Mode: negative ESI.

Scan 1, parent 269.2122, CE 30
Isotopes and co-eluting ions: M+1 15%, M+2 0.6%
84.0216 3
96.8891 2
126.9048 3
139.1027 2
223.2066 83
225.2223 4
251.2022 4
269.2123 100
Composition C16H29O3-; not identified further. Estimated probability 1.00. It comes off at 243 s.
Fragment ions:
  223.2066 = C15H27O- (loss of CH2O2)
  225.2223 = C15H29O- (loss of CO2)
  251.2022 = C16H27O2- (loss of H2O)
  269.2123 = C16H29O3- precursor

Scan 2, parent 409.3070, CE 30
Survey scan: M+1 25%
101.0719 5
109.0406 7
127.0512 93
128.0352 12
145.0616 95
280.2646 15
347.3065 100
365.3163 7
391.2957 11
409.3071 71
Composition C23H41N2O4-; not identified further. Likely class: Carboxylic acids and derivatives. Estimated probability 1.00. It comes off at 238 s.
Fragment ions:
  101.0719 = C4H9N2O-
  109.0406 = C5H5N2O-
  127.0512 = C5H7N2O2-
  128.0352 = C5H6NO3-
  145.0616 = C5H9N2O3-
  280.2646 = C18H34NO-
  347.3065 = C22H39N2O- (loss of CH2O3)
  365.3163 = C22H41N2O2- (loss of CO2)
  391.2957 = C23H39N2O3- (loss of H2O)
  409.3071 = C23H41N2O4- precursor

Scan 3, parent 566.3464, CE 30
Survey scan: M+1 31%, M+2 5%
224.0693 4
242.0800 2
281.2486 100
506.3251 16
Ion C27H53NO9P-, likely [M+HCOO]- of C26H52NO7P; structure open. Likely class: Glycerophospholipids. Estimated probability 0.99. It comes off at 243 s.
Fragment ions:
  224.0693 = C7H15NO5P-
  281.2486 = C18H33O2-
  506.3251 = C25H49NO7P- (loss of C2H4O2)

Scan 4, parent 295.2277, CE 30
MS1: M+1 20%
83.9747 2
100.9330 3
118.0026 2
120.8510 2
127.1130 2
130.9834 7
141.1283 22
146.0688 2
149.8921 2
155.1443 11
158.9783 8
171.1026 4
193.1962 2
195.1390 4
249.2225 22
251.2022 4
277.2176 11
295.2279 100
Composition C18H31O3-; not identified further. Likely class: Fatty Acyls. Estimated probability 1.00. It comes off at 241 s.
Fragment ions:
  127.1130 = C8H15O-
  141.1283 = C9H17O-
  155.1443 = C10H19O-
  171.1026 = C9H15O3-
  193.1962 = C14H25-
  195.1390 = C12H19O2-
  249.2225 = C17H29O- (loss of CH2O2)
  251.2022 = C16H27O2- (loss of C2H4O)
  277.2176 = C18H29O2- (loss of H2O)
  295.2279 = C18H31O3- precursor

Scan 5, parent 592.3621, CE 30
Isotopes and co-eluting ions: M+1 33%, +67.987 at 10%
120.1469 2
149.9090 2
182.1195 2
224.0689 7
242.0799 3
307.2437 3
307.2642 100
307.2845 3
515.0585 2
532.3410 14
LPC 20:2, C28H54NO7P, [M+HCOO]-; lysophosphatidylcholine by its class-specific fragments. It comes off at 244 s.
Fragment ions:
  224.0689 = C7H15NO5P-
  307.2642 = C20H35O2-
  532.3410 = C27H51NO7P- (loss of C2H4O2)

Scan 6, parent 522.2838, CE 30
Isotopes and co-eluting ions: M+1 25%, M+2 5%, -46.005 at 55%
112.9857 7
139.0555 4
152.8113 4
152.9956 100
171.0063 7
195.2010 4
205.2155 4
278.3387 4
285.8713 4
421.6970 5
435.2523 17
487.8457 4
Composition C24H45NO9P-; not identified further. Likely class: Glycerophospholipids. Estimated probability 1.00. It comes off at 240 s.
Fragment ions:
  152.9956 = C3H6O5P-
  171.0063 = C3H8O6P-
  435.2523 = C21H40O7P- (loss of C3H5NO2)

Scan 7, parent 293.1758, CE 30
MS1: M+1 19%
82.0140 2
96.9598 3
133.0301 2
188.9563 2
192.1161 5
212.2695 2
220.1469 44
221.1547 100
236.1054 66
Formula only (level 4): ion C17H25O4-; adduct uncertain. It comes off at 239 s.
Fragment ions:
  220.1469 = C14H20O2-•
  221.1547 = C14H21O2- (loss of C3H4O2)
  236.1054 = C13H16O4-•

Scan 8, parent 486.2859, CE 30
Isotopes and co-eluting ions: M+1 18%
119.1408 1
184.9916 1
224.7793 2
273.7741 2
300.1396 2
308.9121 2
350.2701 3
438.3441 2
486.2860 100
No annotation. It comes off at 240 s.

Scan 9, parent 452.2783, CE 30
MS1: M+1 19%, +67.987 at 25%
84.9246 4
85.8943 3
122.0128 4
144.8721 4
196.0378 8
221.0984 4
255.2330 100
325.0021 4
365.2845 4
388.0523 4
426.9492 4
Level 3: LPE 16:0 | C21H44NO7P | [M-H]-. Branching and the place of the chain on the backbone are not determined. It comes off at 237 s.
Fragment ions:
  196.0378 = C5H11NO5P-
  255.2330 = C16H31O2-

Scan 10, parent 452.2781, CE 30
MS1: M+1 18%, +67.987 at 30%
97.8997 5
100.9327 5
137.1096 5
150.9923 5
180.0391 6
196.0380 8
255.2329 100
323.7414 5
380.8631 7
Level 3: LPE 16:0 | C21H44NO7P | [M-H]-. It comes off at 244 s.
Fragment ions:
  196.0380 = C5H11NO5P-
  255.2329 = C16H31O2-

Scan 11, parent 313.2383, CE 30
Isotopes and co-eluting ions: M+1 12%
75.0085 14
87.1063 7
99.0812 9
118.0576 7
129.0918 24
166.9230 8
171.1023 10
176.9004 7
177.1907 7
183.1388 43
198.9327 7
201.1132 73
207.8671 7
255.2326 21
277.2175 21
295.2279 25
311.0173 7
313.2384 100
Composition C18H33O4-; not identified further. Likely class: Fatty Acyls. Estimated probability 1.00. It comes off at 239 s.
Fragment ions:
  75.0085 = C2H3O3-
  99.0812 = C6H11O-
  129.0918 = C7H13O2-
  171.1023 = C9H15O3-
  183.1388 = C11H19O2-
  201.1132 = C10H17O4-
  255.2326 = C16H31O2- (loss of C2H2O2)
  277.2175 = C18H29O2- (loss of 2 H2O)
  295.2279 = C18H31O3- (loss of H2O)
  313.2384 = C18H33O4- precursor

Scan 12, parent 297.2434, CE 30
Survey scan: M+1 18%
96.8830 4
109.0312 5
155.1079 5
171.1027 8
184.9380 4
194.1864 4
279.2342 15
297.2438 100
Composition C18H33O3-; not identified further. Estimated probability 1.00. It comes off at 242 s.
Fragment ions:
  155.1079 = C9H15O2-
  171.1027 = C9H15O3-
  279.2342 = C18H31O2- (loss of H2O)
  297.2438 = C18H33O3- precursor

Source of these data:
Source: Helicoverpa armigera
Acquired on: Thermo Fusion Tribrid Orbitrap
Study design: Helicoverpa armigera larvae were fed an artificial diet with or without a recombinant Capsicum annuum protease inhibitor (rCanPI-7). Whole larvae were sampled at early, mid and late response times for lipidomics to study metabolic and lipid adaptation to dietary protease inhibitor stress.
Material: whole larvae
Treatment: artificial diet (control)
Medium: artificial diet
Time: mid response (12-24 h)
Method: negative mode
Project: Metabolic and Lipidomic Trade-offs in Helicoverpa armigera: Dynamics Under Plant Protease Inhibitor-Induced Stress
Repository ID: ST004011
